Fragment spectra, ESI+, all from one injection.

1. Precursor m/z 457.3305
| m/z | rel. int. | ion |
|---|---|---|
| 95.0874 | 52 |  |
| 109.1015 | 38 | C8H13+ |
| 119.0846 | 50 | C9H11+ |
| 121.1005 | 58 | C9H13+ |
| 133.1009 | 51 | C10H13+ |
| 145.1008 | 54 | C11H13+ |
| 147.1165 | 54 | C11H15+ |
| 159.1176 | 54 | C12H15+ |
| 161.1311 | 74 | C12H17+ |
| 163.1479 | 55 | C12H19+ |
| 171.1176 | 31 | C13H15+ |
| 173.1316 | 81 | C13H17+ |
| 175.1468 | 78 | C13H19+ |
| 177.1630 | 30 | C13H21+ |
| 183.1037 | 49 |  |
| 185.1304 | 70 |  |
| 187.1472 | 98 | C14H19+ |
| 189.1632 | 100 | C14H21+ |
| 199.1473 | 62 | C15H19+ |
| 201.1642 | 69 | C15H21+ |
| 203.1777 | 36 | C15H23+ |
| 205.1553 | 31 |  |
| 219.1358 | 31 | C14H19O2+ |
| 227.1785 | 40 |  |
| 233.1527 | 79 | C15H21O2+ |
| 273.1842 | 51 |  |
| 393.3165 | 40 | C28H41O+ (CH2O2 + H2O lost) |
| 439.3183 | 41 | C29H43O3+ (H2O lost) |
Result: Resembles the [M+H]+ spectrum of Platanic acid (CC(=O)C1CCC2(C(=O)O)CCC3(C)C(CCC4C5(C)CCC(O)C(C)(C)C5CCC43C)C12, m/z 459.3469); the precursor differs by -H2. Formula C29H44O4, [M+H]+. The formula is firmer than the structure. Elutes at 5.4 min.

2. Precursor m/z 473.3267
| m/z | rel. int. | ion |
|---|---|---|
| 105.0696 | 17 | C8H9+ |
| 119.0856 | 42 | C9H11+ |
| 131.0844 | 25 | C10H11+ |
| 133.1003 | 37 | C10H13+ |
| 135.1179 | 32 | C10H15+ |
| 145.1007 | 47 | C11H13+ |
| 147.1170 | 23 | C11H15+ |
| 149.0953 | 22 | C10H13O+ |
| 149.1319 | 30 | C11H17+ |
| 159.1160 | 54 | C12H15+ |
| 161.1326 | 58 | C12H17+ |
| 163.1483 | 23 | C12H19+ |
| 171.1151 | 25 | C13H15+ |
| 173.1326 | 62 | C13H17+ |
| 175.1477 | 100 | C13H19+ |
| 185.1325 | 37 | C14H17+ |
| 187.1470 | 79 | C14H19+ |
| 189.1632 | 16 | C14H21+ |
| 193.1574 | 34 | C13H21O+ |
| 199.1468 | 51 | C15H19+ |
| 201.1633 | 44 | C15H21+ |
| 203.1435 | 17 | C14H19O+ |
| 217.1583 | 25 | C15H21O+ |
| 231.1366 | 43 | C15H19O2+ |
| 233.1530 | 25 | C15H21O2+ |
| 245.1539 | 23 | C16H21O2+ |
| 419.2928 | 21 | C29H39O2+ (3 H2O lost) |
| 437.3030 | 37 | C29H41O3+ (2 H2O lost) |
Result: C29H45O5+; most likely C29H44O5 as [M+H]+. No structure assigned. Confidence 0.83. Elutes at 5.7 min.

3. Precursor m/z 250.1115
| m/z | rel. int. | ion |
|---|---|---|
| 104.1079 | 2 |  |
| 107.0330 | 4 |  |
| 109.0493 | 3 |  |
| 134.0457 | 73 | C5H4N5+ |
| 135.0489 | 8 |  |
| 135.1139 | 3 |  |
| 136.1036 | 2 |  |
| 140.0259 | 2 |  |
| 149.9984 | 3 |  |
| 152.0549 | 5 |  |
| 165.0225 | 28 | C6H5N4S+ (C5H11N lost) |
| 167.0265 | 6 |  |
| 179.1523 | 3 |  |
| 182.0490 | 100 | C6H8N5S+ (C5H8 lost) |
| 183.0501 | 7 |  |
| 184.0479 | 6 |  |
| 194.0482 | 8 | C7H8N5S+ (C4H8 lost) |
| 250.1111 | 5 | precursor |
Result: C11H16N5S+; most likely C11H15N5S as [M+H]+. No structure assigned. Confidence 0.96. Elutes at 4.5 min.
Chance of each structure for C11H15N5S [M+H]+: N-(3-methylbut-2-enyl)-2-methylsulfanyl-7H-purin-6-amine, CSc1nc(NCC=C(C)C)c2[nH]cnc2n1, p=0.34; not listed, p=0.66

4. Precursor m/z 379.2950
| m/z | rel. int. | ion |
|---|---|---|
| 119.0869 | 13 |  |
| 129.0703 | 13 | C10H9+ |
| 135.0800 | 16 | C9H11O+ |
| 143.0850 | 14 | C11H11+ |
| 147.0804 | 43 | C10H11O+ |
| 149.0967 | 12 | C10H13O+ |
| 151.0748 | 27 | C9H11O2+ |
| 157.1009 | 14 | C12H13+ |
| 161.0958 | 30 | C11H13O+ |
| 163.0750 | 43 | C10H11O2+ |
| 171.1171 | 19 | C13H15+ |
| 175.0750 | 34 | C11H11O2+ |
| 175.1124 | 31 | C12H15O+ |
| 185.0949 | 22 | C13H13O+ |
| 189.0905 | 15 | C12H13O2+ |
| 189.1264 | 13 | C13H17O+ |
| 199.1111 | 16 | C14H15O+ |
| 203.1055 | 20 | C13H15O2+ |
| 206.1169 | 11 | C12H16NO2+ |
| 227.1789 | 22 |  |
| 245.1899 | 42 | C17H25O+ |
| 255.1730 | 21 |  |
| 273.1837 | 41 |  |
| 290.2105 | 13 | C18H28NO2+ (C4H11NO lost) |
| 344.2570 | 100 | C22H34NO2+ (H2O + NH3 lost) |
| 345.2596 | 25 |  |
| 361.2839 | 77 | C22H37N2O2+ (H2O lost) |
| 362.2838 | 11 |  |
Result: Best ion formula, uncertain: C22H39N2O3+. Confidence 0.54. Elutes at 4.8 min.

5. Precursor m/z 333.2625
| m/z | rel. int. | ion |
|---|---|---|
| 81.0708 | 21 | C6H9+ |
| 91.0563 | 29 |  |
| 93.0717 | 43 |  |
| 95.0867 | 100 | C7H11+ |
| 105.0338 | 18 | C7H5O+ |
| 107.0855 | 60 | C8H11+ |
| 109.0998 | 67 | C8H13+ |
| 117.0703 | 14 | C9H9+ |
| 119.0852 | 30 | C9H11+ |
| 121.1013 | 58 | C9H13+ |
| 123.1170 | 41 | C9H15+ |
| 131.0869 | 26 |  |
| 133.1015 | 20 | C10H13+ |
| 135.0810 | 16 | C9H11O+ |
| 135.1159 | 57 | C10H15+ |
| 145.1009 | 13 | C11H13+ |
| 147.1174 | 31 | C11H15+ |
| 149.0589 | 45 |  |
| 149.1327 | 19 | C11H17+ |
| 159.1172 | 15 | C12H15+ |
| 161.1329 | 22 | C12H17+ |
| 167.1077 | 19 | C10H15O2+ |
| 177.1270 | 14 | C12H17O+ |
| 201.1568 | 16 |  |
| 243.2073 | 21 |  |
| 261.2184 | 25 |  |
| 279.2319 | 33 | C18H31O2+ (3 H2O lost) |
| 331.2117 | 18 |  |
Result: C18H37O5+; most likely C18H36O5 as [M+H]+. No structure assigned. Confidence 0.92. Elutes at 4.7 min.

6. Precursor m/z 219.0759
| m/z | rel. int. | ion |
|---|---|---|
| 80.0153 | 3 |  |
| 91.0559 | 5 |  |
| 103.0570 | 8 |  |
| 104.0500 | 10 | C7H6N+ |
| 118.0672 | 7 |  |
| 120.0036 | 3 |  |
| 128.0490 | 15 | C9H6N+ (C2H5NO3 lost) |
| 129.0562 | 7 |  |
| 130.0655 | 100 | C9H8N+ (C2H3NO3 lost) |
| 130.0992 | 3 |  |
| 131.0681 | 10 |  |
| 132.0453 | 86 | C8H6NO+ (C3H5NO2 lost) |
| 133.0458 | 10 |  |
| 145.0717 | 6 |  |
| 146.0614 | 15 |  |
| 147.0882 | 3 |  |
| 154.1598 | 4 |  |
| 155.0603 | 5 | C10H7N2+ (CH2O2 + H2O lost) |
| 156.0438 | 19 | C10H6NO+ (CH5NO2 lost) |
| 157.0738 | 11 |  |
| 158.0594 | 8 | C10H8NO+ (CH3NO2 lost) |
| 159.0639 | 6 |  |
| 170.0989 | 3 |  |
| 172.9907 | 3 |  |
| 173.0730 | 13 |  |
| 174.0527 | 7 |  |
| 175.0593 | 3 |  |
| 178.0736 | 3 |  |
Result: The ion is C11H11N2O3+. Confidence 1.00. Elutes at 4.0 min.

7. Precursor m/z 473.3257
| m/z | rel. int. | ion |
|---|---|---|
| 107.0852 | 21 | C8H11+ |
| 119.0855 | 41 | C9H11+ |
| 133.1008 | 24 | C10H13+ |
| 145.1001 | 44 | C11H13+ |
| 147.1165 | 29 | C11H15+ |
| 149.0964 | 19 |  |
| 149.1315 | 18 | C11H17+ |
| 159.1178 | 40 | C12H15+ |
| 161.1305 | 37 |  |
| 163.1475 | 30 | C12H19+ |
| 171.1167 | 32 | C13H15+ |
| 173.1314 | 84 | C13H17+ |
| 175.1474 | 71 | C13H19+ |
| 185.1318 | 42 | C14H17+ |
| 187.1479 | 100 | C14H19+ |
| 189.1639 | 38 | C14H21+ |
| 191.1422 | 33 | C13H19O+ |
| 193.1571 | 20 | C13H21O+ |
| 199.1468 | 29 | C15H19+ |
| 201.1635 | 55 | C15H21+ |
| 205.1216 | 20 |  |
| 205.1585 | 29 |  |
| 219.1391 | 22 | C14H19O2+ |
| 227.1766 | 17 |  |
| 233.1528 | 81 |  |
| 247.1664 | 45 |  |
| 393.3143 | 23 | C28H41O+ (CH4O4 lost) |
| 411.3209 | 17 |  |
Result: Level 3: related to the [M+H]+ ion of ilexgeninA, CC1CCC2(C(=O)O)CCC3(C)C(=CCC4C5(C)CCC(O)C(C)(C(=O)O)C5CCC43C)C2C1(C)O, with -CH2O (-30.0106 Da). Likely C29H44O5, observed as [M+H]+. Treat the relationship as a lead only. Elutes at 5.3 min.

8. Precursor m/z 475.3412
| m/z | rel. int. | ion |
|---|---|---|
| 107.0870 | 37 |  |
| 119.0855 | 39 | C9H11+ |
| 133.1013 | 36 | C10H13+ |
| 145.1023 | 52 | C11H13+ |
| 147.1156 | 38 | C11H15+ |
| 149.1320 | 18 | C11H17+ |
| 157.1022 | 20 | C12H13+ |
| 159.1172 | 28 | C12H15+ |
| 161.1324 | 48 | C12H17+ |
| 163.1472 | 21 | C12H19+ |
| 171.1154 | 18 | C13H15+ |
| 173.1319 | 74 | C13H17+ |
| 175.1463 | 53 | C13H19+ |
| 185.1293 | 37 |  |
| 187.1483 | 100 | C14H19+ |
| 189.1604 | 39 |  |
| 191.1407 | 17 |  |
| 199.1472 | 24 | C15H19+ |
| 201.1637 | 77 | C15H21+ |
| 203.1792 | 19 | C15H23+ |
| 205.1584 | 21 | C14H21O+ |
| 213.1598 | 20 |  |
| 215.1445 | 17 | C15H19O+ |
| 227.1789 | 21 | C17H23+ |
| 233.1529 | 93 | C15H21O2+ |
| 247.1661 | 24 |  |
| 393.3180 | 22 | C28H41O+ (CH6O4 lost) |
| 439.3192 | 17 | C29H43O3+ (2 H2O lost) |
Result: C29H47O5+; most likely C29H46O5 as [M+H]+. No structure assigned. Confidence 0.92. Elutes at 5.3 min.

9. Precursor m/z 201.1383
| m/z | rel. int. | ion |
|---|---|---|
| 91.0564 | 5 |  |
| 118.0646 | 20 | C8H8N+ (C5H9N lost) |
| 130.0649 | 3 |  |
| 145.0758 | 5 | C9H9N2+ (C4H8 lost) |
| 157.0763 | 11 | C10H9N2+ (C3H8 lost) |
| 158.0832 | 100 |  |
| 159.0876 | 15 |  |
| 171.0924 | 4 |  |
| 201.1377 | 42 | precursor |
Result: C13H17N2+; most likely C13H16N2 as [M+H]+. No structure assigned. Confidence 1.00. Elutes at 3.3 min.
Chance of each structure for C13H16N2 [M+H]+: 2-butyl-5-phenyl-1H-imidazole, CCCCc1ncc(-c2ccccc2)[nH]1, p=0.46; 2-(2-methylpropyl)-5-phenyl-1H-imidazole, CC(C)Cc1ncc(-c2ccccc2)[nH]1, p=0.04; 2-butan-2-yl-5-phenyl-1H-imidazole, CCC(C)c1ncc(-c2ccccc2)[nH]1, p=0.03; not listed, p=0.47

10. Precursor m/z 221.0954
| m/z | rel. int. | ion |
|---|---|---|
| 91.0545 | 39 | C7H7+ |
| 91.0754 | 3 |  |
| 92.0584 | 9 |  |
| 101.0266 | 4 |  |
| 103.0571 | 5 |  |
| 105.0330 | 29 | C7H5O+ |
| 105.0721 | 4 |  |
| 115.0541 | 93 | C9H7+ |
| 116.0592 | 9 |  |
| 143.0492 | 5 | C10H7O+ (C6H6 lost) |
| 144.0502 | 4 |  |
| 149.0229 | 6 |  |
| 152.0593 | 3 |  |
| 165.0877 | 3 |  |
| 166.0953 | 5 |  |
| 177.0222 | 4 |  |
| 178.0779 | 100 |  |
| 179.0051 | 3 |  |
| 179.0837 | 22 |  |
| 191.0866 | 9 | C15H11+ (CH2O lost) |
| 192.0904 | 5 |  |
| 193.1005 | 15 | C15H13+ (CO lost) |
| 194.1055 | 4 |  |
| 202.0770 | 44 |  |
| 203.0840 | 54 | C16H11+ (H2O lost) |
| 203.9401 | 3 |  |
| 204.0896 | 14 |  |
| 221.0961 | 8 | precursor |
Result: The ion is C16H13O+. Confidence 1.00. Elutes at 5.1 min.

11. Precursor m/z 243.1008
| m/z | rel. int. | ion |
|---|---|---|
| 79.0559 | 5 |  |
| 80.0555 | 6 |  |
| 89.0389 | 5 |  |
| 93.0702 | 5 |  |
| 103.0553 | 26 | C8H7+ |
| 104.0625 | 5 |  |
| 105.0706 | 94 | C8H9+ |
| 105.1209 | 6 |  |
| 106.0697 | 3 |  |
| 107.0501 | 41 | C7H7O+ |
| 109.0560 | 4 |  |
| 115.0527 | 13 | C9H7+ |
| 119.0481 | 4 |  |
| 120.9910 | 3 |  |
| 121.0692 | 5 |  |
| 123.0443 | 69 | C7H7O2+ |
| 124.0478 | 6 |  |
| 130.0639 | 4 |  |
| 131.0480 | 5 | C9H7O+ |
| 132.0346 | 3 |  |
| 132.0559 | 6 |  |
| 133.0647 | 100 | C9H9O+ |
| 134.0685 | 22 |  |
| 170.9929 | 5 |  |
| 180.0773 | 3 |  |
| 183.1002 | 5 |  |
| 214.1286 | 4 |  |
| 222.2245 | 5 |  |
Result: Formula C15H14O3, ion [M+H]+. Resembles Equol (Oc1ccc(C2COc3cc(O)ccc3C2)cc1) but not peak for peak; possibly an isomer. Elutes at 4.4 min.

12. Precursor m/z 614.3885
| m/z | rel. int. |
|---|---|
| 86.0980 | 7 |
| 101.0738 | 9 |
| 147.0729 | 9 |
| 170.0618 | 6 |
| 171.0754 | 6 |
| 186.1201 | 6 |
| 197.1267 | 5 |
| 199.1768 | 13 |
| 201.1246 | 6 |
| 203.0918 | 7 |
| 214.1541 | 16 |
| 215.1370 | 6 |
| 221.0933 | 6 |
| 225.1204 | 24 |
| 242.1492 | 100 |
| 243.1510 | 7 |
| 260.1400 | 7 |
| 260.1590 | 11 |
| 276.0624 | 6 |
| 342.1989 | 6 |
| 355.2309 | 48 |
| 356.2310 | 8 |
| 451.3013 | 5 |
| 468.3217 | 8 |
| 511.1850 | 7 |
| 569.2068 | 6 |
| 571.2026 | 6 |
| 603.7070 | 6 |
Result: No confident match or formula. Elutes at 3.4 min.

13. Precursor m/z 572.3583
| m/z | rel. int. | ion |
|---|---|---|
| 123.1185 | 8 |  |
| 128.0697 | 8 | C6H10NO2+ |
| 131.0697 | 7 | C6H11O3+ |
| 136.0769 | 43 | C8H10NO+ |
| 165.0537 | 34 | C9H9O3+ |
| 180.1034 | 7 |  |
| 182.0819 | 100 | C9H12NO3+ |
| 199.1501 | 11 |  |
| 213.1599 | 9 |  |
| 221.1622 | 7 |  |
| 223.1439 | 8 |  |
| 259.1655 | 8 |  |
| 281.1869 | 7 |  |
| 327.1845 | 7 |  |
| 333.1765 | 9 |  |
| 337.2508 | 24 | C24H33O+ |
| 378.2108 | 8 |  |
| 394.2590 | 8 | C22H36NO5+ |
| 444.6944 | 8 |  |
| 463.2481 | 9 |  |
| 471.3116 | 7 | C29H43O5+ |
| 473.8463 | 8 |  |
| 511.2965 | 7 |  |
| 518.3232 | 17 | C33H44NO4+ (3 H2O lost) |
| 536.3277 | 7 |  |
| 555.3575 | 8 |  |
| 570.3649 | 10 |  |
| 570.4162 | 7 |  |
Result: The ion is C33H50NO7+. Confidence 0.99. Elutes at 4.7 min.
Chance of each structure for C33H49NO7 [M+H]+: Tyr-CA, CC(CCC(=O)NC(Cc1ccc(O)cc1)C(=O)O)C1CCC2C3C(O)CC4CC(O)CCC4(C)C3CC(O)C12C, p=0.08; Tyr-aMCA, CC(CCC(=O)NC(Cc1ccc(O)cc1)C(=O)O)C1CCC2C3C(O)C(O)C4CC(O)CCC4(C)C3CCC12C (in silico), p=0.03; not listed, p=0.89

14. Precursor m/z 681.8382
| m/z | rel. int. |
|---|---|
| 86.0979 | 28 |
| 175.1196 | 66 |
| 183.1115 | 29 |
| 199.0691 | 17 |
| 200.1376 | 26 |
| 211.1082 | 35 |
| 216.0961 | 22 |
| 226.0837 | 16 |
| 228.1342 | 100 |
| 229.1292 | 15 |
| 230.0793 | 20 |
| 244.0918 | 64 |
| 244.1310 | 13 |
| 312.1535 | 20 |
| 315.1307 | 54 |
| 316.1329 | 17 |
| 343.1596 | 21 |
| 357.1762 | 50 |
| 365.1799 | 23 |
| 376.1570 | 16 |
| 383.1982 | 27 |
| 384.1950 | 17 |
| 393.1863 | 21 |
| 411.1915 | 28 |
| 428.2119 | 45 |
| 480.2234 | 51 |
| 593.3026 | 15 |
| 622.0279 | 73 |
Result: Unassigned. Elutes at 3.2 min.

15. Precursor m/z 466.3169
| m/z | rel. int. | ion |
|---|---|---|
| 107.0864 | 29 |  |
| 131.0849 | 26 |  |
| 133.1004 | 19 | C10H13+ |
| 135.1184 | 24 |  |
| 147.1168 | 39 | C11H15+ |
| 149.1358 | 35 |  |
| 154.0245 | 22 |  |
| 158.0798 | 43 | C7H12NO3+ |
| 159.1167 | 49 | C12H15+ |
| 161.1289 | 34 |  |
| 173.1311 | 56 | C13H17+ |
| 183.1042 | 23 |  |
| 185.1323 | 25 | C14H17+ |
| 199.1474 | 41 | C15H19+ |
| 211.1473 | 39 | C16H19+ |
| 213.1642 | 43 | C16H21+ |
| 217.1638 | 19 |  |
| 225.1662 | 33 |  |
| 227.1431 | 31 | C16H19O+ |
| 227.1767 | 21 |  |
| 251.1775 | 33 |  |
| 269.1909 | 23 |  |
| 309.2554 | 34 | C23H33+ |
| 319.2415 | 85 | C24H31+ |
| 337.2519 | 100 | C24H33O+ |
| 338.2559 | 49 |  |
| 412.2827 | 66 | C26H38NO3+ (3 H2O lost) |
| 413.2879 | 26 |  |
Result: Formula C26H43NO6, ion [M+H]+. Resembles glycohyocholic acid (CC(CCC(=O)NCC(=O)O)C1CCC2C3C(O)C(O)C4CC(O)CCC4(C)C3CCC12C) but not peak for peak; possibly an isomer. Elutes at 4.4 min.

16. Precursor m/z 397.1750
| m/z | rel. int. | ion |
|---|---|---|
| 120.0814 | 5 | C8H10N+ |
| 121.0286 | 100 | C7H5O2+ |
| 122.0302 | 7 |  |
| 130.0860 | 7 | C6H12NO2+ |
| 131.0865 | 2 |  |
| 134.0949 | 3 |  |
| 136.0796 | 3 |  |
| 158.0600 | 7 | C10H8NO+ |
| 175.1167 | 3 |  |
| 184.0713 | 2 |  |
| 186.1270 | 9 | C13H16N+ |
| 188.1462 | 3 |  |
| 204.1380 | 6 | C13H18NO+ |
| 207.0829 | 3 |  |
| 209.0913 | 4 |  |
| 225.2024 | 2 |  |
| 237.1286 | 2 |  |
| 248.0986 | 2 |  |
| 249.1585 | 21 | C14H21N2O2+ |
| 250.0997 | 3 |  |
| 252.0994 | 12 |  |
| 268.0901 | 2 |  |
| 275.1416 | 3 |  |
| 290.1432 | 3 |  |
| 318.1463 | 5 | C21H20NO2+ (CH5NO3 lost) |
| 334.1430 | 3 |  |
| 361.1515 | 5 | C22H21N2O3+ (2 H2O lost) |
| 379.1646 | 25 | C22H23N2O4+ (H2O lost) |
Result: Best ion formula, uncertain: C22H25N2O5+. Confidence 0.74. Elutes at 3.1 min.

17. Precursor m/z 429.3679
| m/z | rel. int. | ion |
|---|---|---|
| 84.0832 | 41 |  |
| 109.1010 | 3 |  |
| 110.0749 | 5 |  |
| 121.1012 | 5 | C9H13+ |
| 123.1172 | 4 | C9H15+ |
| 125.1013 | 3 |  |
| 129.1019 | 56 | C6H13N2O+ |
| 130.0857 | 100 | C6H12NO2+ |
| 131.0881 | 7 |  |
| 135.1194 | 6 |  |
| 137.1317 | 4 | C10H17+ |
| 147.1126 | 30 | C6H15N2O2+ |
| 149.1318 | 3 |  |
| 161.1340 | 3 |  |
| 184.1254 | 4 |  |
| 189.1592 | 4 | C9H21N2O2+ |
| 265.2519 | 4 |  |
| 326.2196 | 3 |  |
| 335.0294 | 3 |  |
| 348.3277 | 4 |  |
| 375.3325 | 4 |  |
| 380.1183 | 3 |  |
| 393.3409 | 4 |  |
| 394.3263 | 4 |  |
| 411.3559 | 92 | C24H47N2O3+ (H2O lost) |
| 412.3616 | 22 |  |
| 413.3598 | 7 |  |
| 429.3665 | 6 | precursor |
Result: C24H49N2O4+; most likely C24H48N2O4 as [M+H]+. No structure assigned. Confidence 0.97. Elutes at 5.5 min.
Chance of each structure for C24H48N2O4 [M+H]+: 6-amino-2-(12-hydroxyoctadecanoylamino)hexanoic acid, CCCCCCC(O)CCCCCCCCCCC(=O)NC(CCCCN)C(=O)O, p=0.18; CCCCCCCCCCCCCCCC(O)CC(=O)NC(CCCCN)C(=O)O (in silico), p=0.16; not listed, p=0.66

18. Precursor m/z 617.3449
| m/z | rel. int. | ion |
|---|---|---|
| 109.0679 | 4 |  |
| 120.0793 | 8 | C8H10N+ |
| 128.0774 | 5 |  |
| 129.1021 | 7 | C6H13N2O+ |
| 130.0888 | 5 |  |
| 140.0656 | 5 |  |
| 147.1122 | 10 | C6H15N2O2+ |
| 199.0724 | 5 | C8H11N2O4+ |
| 227.1385 | 10 | C11H19N2O3+ |
| 289.1190 | 4 |  |
| 319.2382 | 5 |  |
| 337.2487 | 25 |  |
| 338.2553 | 5 |  |
| 393.9724 | 6 |  |
| 455.9891 | 5 |  |
| 477.9845 | 9 |  |
| 483.3565 | 62 |  |
| 484.3664 | 16 | C27H50NO6+ |
| 485.3667 | 5 | C28H53O4S+ |
| 501.3681 | 52 | C27H53N2O4S+ |
| 502.3722 | 29 | C27H52NO7+ |
| 519.2540 | 5 | C27H39N2O6S+ (C3H14O3 lost) |
| 519.3775 | 100 | C30H51N2O5+ (H2O4S lost) |
| 520.3808 | 32 |  |
| 537.3873 | 22 | C30H53N2O6+ (SO3 lost) |
| 538.3925 | 8 |  |
| 540.0049 | 16 |  |
| 558.0107 | 8 |  |
Result: C30H53N2O9S+; most likely C30H52N2O9S as [M+H]+. No structure assigned. Confidence 0.97. Elutes at 4.1 min.
Chance of each structure for C30H52N2O9S [M+H]+: CC(CCC(=O)NC(CCCCN)C(=O)O)C1CCC2C3C(O)CC4CC(OS(=O)(=O)O)CCC4(C)C3CC(O)C12C (in silico), p=0.11; not listed, p=0.89

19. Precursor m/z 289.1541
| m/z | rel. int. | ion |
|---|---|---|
| 115.0545 | 4 | C9H7+ |
| 118.0665 | 3 |  |
| 130.0651 | 46 | C9H8N+ |
| 131.0686 | 6 |  |
| 132.0453 | 25 | C8H6NO+ |
| 132.0804 | 9 | C9H10N+ |
| 134.0614 | 3 |  |
| 142.0634 | 3 |  |
| 144.1022 | 3 |  |
| 146.0597 | 10 | C9H8NO+ |
| 148.0757 | 4 | C9H10NO+ |
| 157.0771 | 6 | C10H9N2+ |
| 157.0996 | 2 |  |
| 158.0598 | 100 | C10H8NO+ |
| 159.0626 | 11 |  |
| 160.0744 | 17 | C10H10NO+ |
| 174.0759 | 3 |  |
| 175.0864 | 10 | C10H11N2O+ |
| 176.0734 | 4 |  |
| 186.0581 | 3 |  |
| 187.0865 | 4 | C11H11N2O+ |
| 204.0661 | 4 |  |
| 226.1243 | 3 |  |
| 242.0877 | 2 |  |
| 243.0945 | 3 |  |
| 243.1490 | 27 | C15H19N2O+ (CH2O2 lost) |
| 244.1499 | 4 |  |
| 289.1549 | 8 | precursor |
Result: C16H21N2O3+; most likely C16H20N2O3 as [M+H]+. No structure assigned. Likely class: Carboxylic acids and derivatives. Confidence 0.98. Elutes at 3.3 min.
Chance of each structure for C16H20N2O3 [M+H]+: CC(C)CC1NC(C(=O)O)CC12C(=O)Nc1ccccc12 (in silico), p=0.18; not listed, p=0.82

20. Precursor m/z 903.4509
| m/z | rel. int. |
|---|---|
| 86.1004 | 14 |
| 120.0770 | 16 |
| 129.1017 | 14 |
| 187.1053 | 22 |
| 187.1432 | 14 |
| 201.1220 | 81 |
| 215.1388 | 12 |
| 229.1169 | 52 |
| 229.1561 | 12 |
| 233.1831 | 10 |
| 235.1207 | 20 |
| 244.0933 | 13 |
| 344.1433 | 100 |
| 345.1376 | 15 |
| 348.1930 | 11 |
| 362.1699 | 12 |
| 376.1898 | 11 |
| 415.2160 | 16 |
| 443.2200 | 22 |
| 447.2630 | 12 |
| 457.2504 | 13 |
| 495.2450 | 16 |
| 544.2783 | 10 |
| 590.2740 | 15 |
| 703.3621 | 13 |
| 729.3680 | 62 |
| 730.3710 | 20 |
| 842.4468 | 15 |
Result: No confident match or formula. Elutes at 4.7 min.

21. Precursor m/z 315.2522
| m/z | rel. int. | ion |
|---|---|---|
| 81.0712 | 15 |  |
| 91.0554 | 35 | C7H7+ |
| 93.0705 | 43 | C7H9+ |
| 95.0864 | 99 | C7H11+ |
| 97.0674 | 9 |  |
| 105.0705 | 33 | C8H9+ |
| 107.0861 | 44 | C8H11+ |
| 109.1013 | 100 | C8H13+ |
| 111.0819 | 9 |  |
| 117.0720 | 10 |  |
| 119.0861 | 39 | C9H11+ |
| 121.1008 | 56 | C9H13+ |
| 123.0801 | 9 | C8H11O+ |
| 123.1167 | 27 | C9H15+ |
| 131.0862 | 32 | C10H11+ |
| 133.1014 | 28 | C10H13+ |
| 135.1170 | 39 | C10H15+ |
| 145.1009 | 24 | C11H13+ |
| 147.1159 | 25 | C11H15+ |
| 149.1316 | 26 | C11H17+ |
| 159.1177 | 22 | C12H15+ |
| 161.1334 | 26 | C12H17+ |
| 173.1282 | 24 |  |
| 175.1468 | 13 |  |
| 187.1492 | 11 |  |
| 243.2090 | 13 | C18H27+ (H8O4 lost) |
| 261.2205 | 37 | C18H29O+ (3 H2O lost) |
| 279.2311 | 20 | C18H31O2+ (2 H2O lost) |
Result: C18H35O4+; most likely C18H34O4 as [M+H]+. No structure assigned. Confidence 0.89. Elutes at 5.6 min.
Chance of each structure for C18H34O4 [M+H]+: 18-hydroxy-(9,10)-epoxy-octadecanoate, O=C(O)CCCCCCCC1OC1CCCCCCCCO, p=0.11; not listed, p=0.89

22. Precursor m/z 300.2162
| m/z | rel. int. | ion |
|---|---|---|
| 82.0660 | 3 |  |
| 100.0766 | 25 | C5H10NO+ |
| 101.0774 | 2 |  |
| 128.0707 | 100 | C6H10NO2+ |
| 129.0723 | 6 |  |
| 142.0863 | 76 | C7H12NO2+ |
| 143.0883 | 9 |  |
| 188.0912 | 23 | C8H14NO4+ |
| 189.0935 | 6 |  |
| 254.2123 | 9 | C15H28NO2+ (CH2O2 lost) |
| 255.2119 | 2 |  |
| 284.0286 | 2 |  |
| 300.2166 | 3 | precursor |
Result: C16H30NO4+; most likely C16H29NO4 as [M+H]+. No structure assigned. Likely class: Carboxylic acids and derivatives. Confidence 0.96. Elutes at 4.5 min.
Chance of each structure for C16H29NO4 [M+H]+: 4-(2-ethylhexoxy)-4-oxo-2-pyrrolidin-1-ylbutanoic acid, CCCCC(CC)COC(=O)CC(C(=O)O)N1CCCC1, p=0.22; CCCCC(CC)COC(=O)CCN1CCCC1C(=O)O (in silico), p=0.08; not listed, p=0.70

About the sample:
Species: Mus musculus
MS platform: impact
Material: caecum tissue
Extract: methanol-water (1:1)
Health: healthy
Method: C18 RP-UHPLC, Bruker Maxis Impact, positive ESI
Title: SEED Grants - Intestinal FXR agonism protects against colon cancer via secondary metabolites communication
Keywords: SEED Grants, Mouse, GNPS, Metabolomics
